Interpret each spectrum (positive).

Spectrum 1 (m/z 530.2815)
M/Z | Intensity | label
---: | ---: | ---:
126.023 | 815 | C2H8NO3S+
157.103 | 203 | C12H13+
159.117 | 235 | C12H15+
163.111 | 196 | C11H15O+
197.130 | 193 | 
199.150 | 242 | 
208.065 | 999 | C7H14NO4S+
227.142 | 423 | C16H19O+
253.157 | 232 | C18H21O+
333.220 | 435 | C24H29O+ (C2H15NO7S lost)
334.222 | 197 | 
335.197 | 201 | 
335.237 | 424 | C24H31O+ (C2H13NO7S lost)
351.228 | 825 | 
352.231 | 285 | 
353.247 | 285 | C24H33O2+ (C2H11NO6S lost)
369.239 | 199 | C24H33O3+ (C2H11NO5S lost)
458.219 | 191 | C22H36NO7S+ (C4H8O lost)
460.238 | 222 | C22H38NO7S+ (C4H6O lost)
476.245 | 309 | C26H38NO5S+ (3 H2O lost)
477.248 | 219 | C23H41O8S+ (C3H3N lost)
478.263 | 279 | 
What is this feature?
Ion C26H44NO8S+, likely [M+H]+ of C26H43NO8S; structure open. Likely class: Steroids and steroid derivatives. RT = 208 s.
Structure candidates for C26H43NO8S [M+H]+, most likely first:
0.10 CC(C=CC(=O)NCCS(=O)(=O)O)C1CCC2C3C(O)C(O)C4CC(O)CCC4(C)C3CC(O)C12C
0.90 none of these

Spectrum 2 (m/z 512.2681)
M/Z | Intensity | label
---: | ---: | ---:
126.022 | 999 | C2H8NO3S+
157.102 | 327 | C12H13+
159.115 | 159 | 
163.115 | 272 | C8H19OS+
183.116 | 223 | C14H15+
185.132 | 139 | C14H17+
187.109 | 141 | 
195.119 | 269 | 
197.135 | 201 | C12H21S+
199.152 | 149 | C12H23S+
208.064 | 476 | C7H14NO4S+
209.068 | 131 | 
209.130 | 292 | 
211.149 | 236 | C16H19+
223.151 | 334 | C14H23S+
235.150 | 132 | 
249.161 | 142 | 
315.200 | 182 | C17H31O3S+ (C9H11NO4 lost)
317.225 | 128 | C24H29+ (C2H13NO7S lost)
333.221 | 297 | C24H29O+ (C2H13NO6S lost)
351.234 | 229 | 
458.228 | 261 | 
Identity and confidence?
Composition C26H42NO7S+; not identified further. RT = 209 s

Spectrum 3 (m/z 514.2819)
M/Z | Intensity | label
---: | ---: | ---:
126.023 | 586 | C2H8NO3S+
147.119 | 123 | C11H15+
157.102 | 203 | C12H13+
183.115 | 130 | C14H15+
185.133 | 192 | C14H17+
197.133 | 141 | C15H17+
199.148 | 238 | C15H19+
208.066 | 496 | C7H14NO4S+
209.134 | 419 | C16H17+
211.148 | 139 | C16H19+
221.132 | 123 | C17H17+
225.161 | 220 | 
227.139 | 539 | 
235.149 | 153 | C18H19+
249.163 | 125 | C19H21+
253.159 | 264 | C18H21O+
317.224 | 463 | C24H29+ (C2H15NO7S lost)
335.238 | 999 | 
336.238 | 156 | 
353.245 | 146 | C24H33O2+ (C2H11NO5S lost)
460.246 | 427 | 
478.260 | 143 | C26H40NO5S+ (2 H2O lost)
Best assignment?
Composition C26H44NO7S+; not identified further. RT = 212 s

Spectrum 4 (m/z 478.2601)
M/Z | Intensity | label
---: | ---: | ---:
126.023 | 999 | C2H8NO3S+
147.078 | 162 | 
155.084 | 141 | 
157.103 | 355 | C12H13+
159.120 | 196 | C9H19S+
169.103 | 149 | C10H17S+
171.117 | 177 | C13H15+
195.119 | 147 | C12H19S+
197.134 | 186 | 
208.065 | 511 | C7H14NO4S+
209.129 | 215 | 
211.151 | 164 | C13H23S+
223.152 | 207 | 
227.142 | 212 | C16H19O+
229.160 | 150 | C16H21O+
234.079 | 149 | 
235.151 | 148 | 
241.157 | 152 | C17H21O+
335.236 | 420 | C24H31O+ (C2H9NO4S lost)
353.242 | 262 | 
460.250 | 225 | C26H38NO4S+ (H2O lost)
478.264 | 182 | precursor
Identity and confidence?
Composition C26H40NO5S+; not identified further. Likely class: Steroids and steroid derivatives. RT = 214 s

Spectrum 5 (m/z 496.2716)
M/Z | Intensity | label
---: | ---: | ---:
126.023 | 985 | C2H8NO3S+
147.117 | 285 | C11H15+
157.101 | 214 | C12H13+
159.119 | 384 | C9H19S+
171.118 | 299 | C13H15+
183.117 | 284 | C14H15+
197.130 | 307 | 
199.151 | 296 | C12H23S+
208.064 | 999 | C7H14NO4S+
209.133 | 343 | C16H17+
211.147 | 264 | C16H19+
213.126 | 187 | C15H17O+
215.144 | 223 | C15H19O+
225.162 | 203 | 
227.143 | 375 | C16H19O+
241.160 | 189 | C17H21O+
317.224 | 235 | C24H29+ (C2H13NO6S lost)
335.235 | 699 | C24H31O+ (C2H11NO5S lost)
337.253 | 251 | C24H33O+ (C2H9NO5S lost)
353.213 | 201 | 
353.245 | 307 | C24H33O2+ (C2H9NO4S lost)
460.247 | 241 | 
Annotation?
Composition C26H42NO6S+; not identified further. RT = 217 s

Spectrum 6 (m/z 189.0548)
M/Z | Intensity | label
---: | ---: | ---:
95.063 | 37 | 
105.007 | 38 | 
105.035 | 135 | C7H5O+ (C4H4O2 lost)
106.041 | 33 | 
128.067 | 36 | 
129.036 | 98 | 
143.052 | 91 | 
146.036 | 393 | 
147.043 | 49 | C9H7O2+ (C2H2O lost)
161.061 | 999 | C10H9O2+ (CO lost)
162.054 | 89 | 
189.055 | 80 | precursor
What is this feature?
Composition C11H9O3+; not identified further. RT = 219 s

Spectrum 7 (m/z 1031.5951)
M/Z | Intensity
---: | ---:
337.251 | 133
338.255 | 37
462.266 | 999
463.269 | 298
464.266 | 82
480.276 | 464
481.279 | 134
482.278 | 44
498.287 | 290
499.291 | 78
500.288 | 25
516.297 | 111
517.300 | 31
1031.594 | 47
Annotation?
Composition C52H91N2O14S2+; not identified further. Likely class: Steroids and steroid derivatives. RT = 259 s.
Structure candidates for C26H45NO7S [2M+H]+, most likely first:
0.30 Taurocholic acid, CC(CCC(=O)NCCS(=O)(=O)O)C1CCC2C3C(O)CC4CC(O)CCC4(C)C3CC(O)C12C
0.03 CC1CC(O)CC2CC(O)C3C(CC(O)C4(C)C(C(C)CCC(=O)NCCS(=O)(=O)O)CCC34)C12
0.67 none of these

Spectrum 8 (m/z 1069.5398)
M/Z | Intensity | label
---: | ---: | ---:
337.251 | 254 | 
462.268 | 999 | 
463.267 | 321 | 
464.275 | 163 | 
480.279 | 446 | 
481.278 | 169 | 
498.288 | 316 | 
500.222 | 332 | 
516.304 | 136 | 
518.212 | 115 | 
520.270 | 139 | 
538.256 | 330 | 
538.283 | 421 | 
539.290 | 135 | 
554.254 | 329 | 
555.245 | 147 | 
560.266 | 107 | 
961.483 | 175 | 
1016.530 | 108 | C49H87KNO14S2+ (C3H3N lost)
1033.525 | 217 | C52H86KN2O12S2+ (2 H2O lost)
1051.520 | 197 | 
1052.477 | 110 | 
Identity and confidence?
Composition C52H90KN2O14S2+; not identified further. This ion alone may not settle the call. RT = 260 s

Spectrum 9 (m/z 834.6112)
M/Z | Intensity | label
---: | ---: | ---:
143.081 | 36 | 
227.182 | 50 | C17H23+
285.112 | 35 | 
319.239 | 30 | 
337.246 | 73 | 
355.264 | 999 | C24H35O2+
356.262 | 219 | C23H34NO2+
357.259 | 46 | C27H33+
358.291 | 30 | 
372.282 | 28 | 
373.270 | 734 | C24H37O3+
374.277 | 217 | 
375.290 | 46 | C24H39O3+
391.241 | 44 | C30H31+
391.270 | 58 | C20H39O7+
407.231 | 36 | 
426.301 | 137 | C27H40NO3+
427.296 | 39 | 
427.330 | 42 | 
431.271 | 154 | C33H35+
457.329 | 42 | C29H45O4+
462.242 | 39 | 
Annotation?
Tentative composition C48H84NO10+. RT = 299 s

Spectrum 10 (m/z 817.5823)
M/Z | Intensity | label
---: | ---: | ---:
109.054 | 58 | 
159.102 | 49 | C8H15O3+
185.120 | 52 | 
255.157 | 47 | C14H23O4+
290.135 | 50 | 
304.117 | 50 | 
323.236 | 79 | C23H31O+
337.249 | 80 | 
355.075 | 49 | 
355.262 | 999 | C24H35O2+
356.265 | 342 | 
357.263 | 50 | C20H37O5+
373.165 | 69 | C21H25O6+
373.266 | 369 | 
374.279 | 173 | 
395.273 | 48 | C30H35+
407.067 | 52 | 
407.235 | 64 | C30H31O+
408.257 | 50 | 
411.251 | 68 | C26H35O4+
431.266 | 83 | C22H39O8+
444.047 | 50 | 
What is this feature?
Composition C48H81O10+; not identified further. RT = 299 s.
Structure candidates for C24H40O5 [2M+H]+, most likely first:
0.20 cholic acid, CC(CCC(=O)O)C1CCC2C3C(O)CC4CC(O)CCC4(C)C3CC(O)C12C
0.11 COC(=O)CCC(C)C1CCC2C3C(O)CC4CC(O)CCC4(C)C3CCC12O
0.07 avicholic acid, CC(CCC(=O)O)C1C(O)CC2C3C(O)CC4CC(O)CCC4(C)C3CCC21C
0.03 COC(=O)CC(C)C1CCC2C3C(O)CC4CC(O)CCC4(C)C3CC(O)C12C (in silico)
0.59 none of these

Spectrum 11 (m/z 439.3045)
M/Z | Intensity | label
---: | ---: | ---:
145.104 | 170 | 
147.116 | 91 | C11H15+
157.104 | 98 | 
159.123 | 97 | 
173.097 | 104 | C12H13O+
183.113 | 102 | 
185.134 | 137 | C14H17+
197.127 | 88 | 
199.149 | 115 | C15H19+
201.163 | 129 | C15H21+
227.143 | 129 | C16H19O+
253.192 | 147 | 
255.211 | 193 | 
257.151 | 114 | 
259.165 | 172 | 
335.232 | 133 | 
353.246 | 117 | C24H33O2+ (CH10O4 lost)
355.262 | 132 | C24H35O2+ (CH8O4 lost)
367.261 | 999 | C25H35O2+ (H8O4 lost)
368.265 | 243 | 
385.272 | 271 | C25H37O3+ (3 H2O lost)
386.271 | 87 | 
What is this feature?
Ion C25H43O6+, likely [M+H]+ of C25H42O6; structure open. RT = 300 s.
Structure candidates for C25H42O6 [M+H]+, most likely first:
0.07 COC(=O)CCC(CO)C1CCC2C3C(O)CC4CC(O)CCC4(C)C3CC(O)C12C (in silico)
0.06 COC(=O)CCC(C)C1CC(O)C2C3C(O)CC4CC(O)CCC4(C)C3CC(O)C12C
0.05 COC(=O)C(O)CC(C)C1CC(O)C2C3C(O)CC4CC(O)CCC4(C)C3CCC12C
0.82 none of these

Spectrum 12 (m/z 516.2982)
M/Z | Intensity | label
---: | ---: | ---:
126.022 | 262 | C2H8NO3S+
133.098 | 82 | 
159.116 | 86 | C12H15+
199.152 | 244 | C12H23S+
208.060 | 244 | C10H10NO4+
209.131 | 170 | C16H17+
211.137 | 70 | 
213.166 | 113 | 
215.178 | 76 | C16H23+
220.112 | 999 | C16H14N+
221.087 | 85 | 
221.114 | 148 | 
227.145 | 192 | 
227.177 | 71 | 
229.152 | 88 | 
243.175 | 101 | C17H23O+
295.243 | 112 | C19H35S+
319.242 | 200 | C24H31+ (C2H15NO7S lost)
337.252 | 497 | C24H33O+ (C2H13NO6S lost)
338.257 | 147 | 
462.261 | 448 | 
463.266 | 132 | 
What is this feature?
Composition C26H46NO7S+; not identified further. RT = 367 s

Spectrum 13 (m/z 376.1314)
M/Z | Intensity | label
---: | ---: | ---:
133.025 | 67 | C4H6FN2S+
134.030 | 36 | 
184.082 | 35 | 
233.124 | 48 | 
317.114 | 134 | C17H18FN2OS+ (C2H2FN lost)
318.119 | 97 | 
319.130 | 45 | C17H20FN2OS+ (C2FN lost)
330.130 | 33 | 
340.124 | 39 | 
341.125 | 104 | 
342.082 | 48 | 
343.080 | 35 | 
346.119 | 360 | C18H18F2N3S+ (CH2O lost)
347.118 | 121 | 
348.136 | 43 | C18H20F2N3S+ (CO lost)
357.114 | 214 | 
358.048 | 69 | 
358.120 | 999 | C19H18F2N3S+ (H2O lost)
359.128 | 255 | 
373.152 | 47 | 
374.069 | 34 | 
374.115 | 170 | 
Which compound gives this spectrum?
Formula C19H19F2N3OS ([M+H]+), rings plus double bonds: 11. No structure assigned. RT = 391 s

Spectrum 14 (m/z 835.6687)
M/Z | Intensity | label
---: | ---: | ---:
146.983 | 158 | 
158.956 | 50 | 
184.073 | 999 | 
184.883 | 58 | 
185.072 | 119 | 
186.083 | 50 | 
200.934 | 46 | 
257.082 | 46 | 
271.095 | 57 | 
362.911 | 46 | 
470.308 | 44 | C25H45NO5P+
560.260 | 48 | 
652.531 | 60 | 
652.604 | 323 | 
653.572 | 53 | 
653.608 | 80 | 
776.540 | 114 | 
776.596 | 230 | C44H84NNaO6P+ (C3H9N lost)
777.510 | 49 | 
777.542 | 55 | 
777.594 | 105 | C43H83N2NaO6P+ (C4H10 lost)
835.662 | 147 | precursor
Identity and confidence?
Composition C47H93N2NaO6P+; not identified further. RT = 467 s

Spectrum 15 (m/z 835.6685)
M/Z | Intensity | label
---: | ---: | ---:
146.983 | 147 | 
167.102 | 52 | 
184.027 | 83 | 
184.075 | 999 | 
185.075 | 89 | 
186.074 | 45 | 
204.052 | 55 | 
216.923 | 57 | 
237.239 | 68 | 
421.241 | 70 | 
437.312 | 63 | 
650.574 | 50 | 
651.588 | 56 | 
652.599 | 398 | 
653.596 | 176 | 
654.593 | 50 | 
775.602 | 58 | 
776.541 | 117 | 
776.596 | 221 | C44H84NNaO6P+ (C3H9N lost)
777.583 | 125 | C43H83N2NaO6P+ (C4H10 lost)
778.605 | 119 | C44H86NNaO6P+ (C3H7N lost)
833.606 | 53 | 
Which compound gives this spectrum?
Composition C47H93N2NaO6P+; not identified further. Likely class: Sphingolipids. RT = 473 s

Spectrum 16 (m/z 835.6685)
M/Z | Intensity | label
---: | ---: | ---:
121.107 | 44 | 
146.966 | 46 | 
146.987 | 113 | 
164.997 | 58 | 
184.074 | 999 | 
185.075 | 230 | 
186.065 | 39 | 
204.097 | 53 | 
226.950 | 77 | 
422.252 | 40 | 
560.189 | 42 | 
650.579 | 56 | 
651.324 | 44 | 
652.532 | 108 | 
652.594 | 185 | 
653.598 | 146 | 
654.603 | 68 | 
655.621 | 38 | 
776.491 | 66 | 
776.589 | 213 | C44H84NNaO6P+ (C3H9N lost)
777.592 | 94 | 
778.568 | 54 | 
Best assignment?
Composition C47H93N2NaO6P+; not identified further. RT = 474 s

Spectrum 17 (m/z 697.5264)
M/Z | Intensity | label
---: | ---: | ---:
146.982 | 278 | 
147.982 | 29 | 
184.074 | 44 | 
301.128 | 21 | 
329.224 | 23 | 
393.307 | 26 | 
474.462 | 32 | 
475.468 | 26 | 
492.480 | 49 | 
493.486 | 23 | 
514.339 | 46 | 
514.454 | 999 | 
515.465 | 340 | 
516.468 | 70 | 
557.422 | 22 | 
560.241 | 39 | 
638.453 | 575 | C34H66NNaO6P+ (C3H9N lost)
639.461 | 197 | 
640.414 | 30 | 
640.462 | 55 | 
694.469 | 24 | 
694.500 | 22 | 
What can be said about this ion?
Ion C37H75N2NaO6P+, likely [M+Na]+ of C37H75N2O6P; structure open. RT = 480 s

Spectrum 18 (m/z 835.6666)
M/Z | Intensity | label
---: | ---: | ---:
146.981 | 250 | 
184.074 | 999 | 
185.077 | 149 | 
200.946 | 55 | 
211.994 | 50 | 
226.952 | 75 | 
362.924 | 56 | 
514.460 | 81 | 
560.258 | 86 | 
638.442 | 86 | 
650.591 | 75 | 
652.480 | 50 | 
652.600 | 392 | 
653.598 | 140 | 
654.624 | 65 | 
697.544 | 60 | 
776.587 | 254 | C44H84NNaO6P+ (C3H9N lost)
777.597 | 234 | C43H83N2NaO6P+ (C4H10 lost)
778.566 | 58 | 
778.610 | 68 | C44H86NNaO6P+ (C3H7N lost)
833.640 | 49 | 
835.670 | 199 | precursor
Identity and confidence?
Composition C47H93N2NaO6P+; not identified further. Likely class: Sphingolipids. RT = 501 s

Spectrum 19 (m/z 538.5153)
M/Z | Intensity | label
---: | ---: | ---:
158.964 | 20 | 
200.950 | 41 | 
252.269 | 130 | C17H34N+
256.262 | 22 | 
264.268 | 999 | C18H34N+
265.270 | 168 | 
266.270 | 30 | 
282.279 | 150 | C18H36NO+
283.282 | 44 | 
Annotation?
Fragments are those of a ceramide. Mass fits Cer 18:1;O2/16:0, C34H67NO3, as [M+H]+. Double-bond positions are not determined. RT = 563 s

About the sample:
Source given for the study: animalia
MS platform: maXis
Preparation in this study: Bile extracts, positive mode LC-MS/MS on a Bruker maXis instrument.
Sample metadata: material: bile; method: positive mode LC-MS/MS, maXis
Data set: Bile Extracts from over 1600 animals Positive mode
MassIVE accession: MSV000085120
